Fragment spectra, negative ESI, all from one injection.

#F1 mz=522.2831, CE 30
72.016 4; 78.959 20 O3P-; 96.970 1; 97.030 1; 152.996 100 C3H6O5P-; 171.007 4 C3H8O6P-; 281.248 2; 435.252 33 C21H40O7P- (loss of C3H5NO2); 522.284 3 C24H45NO9P- (precursor)
Result: Ion formula C24H45NO9P-; adduct and structure open. Class: Glycerophospholipids. Elutes at 9.1 min.

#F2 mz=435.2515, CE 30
78.959 18 O3P-; 96.970 2 H2O4P-; 152.996 100 C3H6O5P-; 171.007 4 C3H8O6P-; 281.248 1 C18H33O2- (loss of C3H7O5P); 435.252 7 C21H40O7P- (precursor)
Result: [M-H]- of LPA 18:1, C21H41O7P; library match, given at the level the spectrum supports. The chain is known only by its carbons and double bonds. (lysophosphatidic acid). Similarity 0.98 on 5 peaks. Co-elutes with F1, which gives this ion as a fragment: possibly formed in the source. Elutes at 9.1 min.

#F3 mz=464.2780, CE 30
78.959 2; 97.026 1; 97.032 1; 214.049 3; 267.210 1; 267.233 100 C17H31O2- (loss of C5H12NO5P); 464.279 4 C22H43NO7P- (precursor)
Result: Fragments are those of a lysophosphatidylethanolamine. Mass fits LPE 17:1, C22H44NO7P, as [M-H]-. Elutes at 9.1 min.

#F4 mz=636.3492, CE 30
59.014 100 C2H3O2-; 97.029 12; 141.017 97; 338.252 6 C20H33FNO2-; 373.000 7; 416.874 6; 497.992 6; 501.211 6; 583.755 8
Result: Formula C37H44FN7O2 ([M-H]-), rings plus double bonds: 19. No structure assigned. Elutes at 9.2 min.

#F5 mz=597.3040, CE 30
78.955 3; 78.959 13 O3P-; 96.970 4 H2O4P-; 97.028 13; 152.996 61 C3H6O5P-; 168.875 3; 180.199 3; 241.012 34 C6H10O8P-; 281.249 100 C18H33O2-; 281.280 5; 315.050 15; 363.143 4; 395.297 4; 555.355 3; 597.305 46 C27H50O12P- (precursor)
Result: [M-H]- of LPI 18:1, C27H51O12P (rule-based lipid annotation). The chain is known only by its carbons and double bonds. Elutes at 9.2 min.

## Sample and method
Organism: Mus musculus
MS platform: Thermo Q Exactive Plus Orbitrap
This injection: time: 48 hours after transfection; strain: N2A Piezo1 knockout cell line; method: negative ionization, reversed phase lipidomics; material: Neuro2A cells; chromatography: Reversed phase; Agilent InfinityLab Poroshell 120 EC-C18 (100 x 3mm,2.7um)
Study: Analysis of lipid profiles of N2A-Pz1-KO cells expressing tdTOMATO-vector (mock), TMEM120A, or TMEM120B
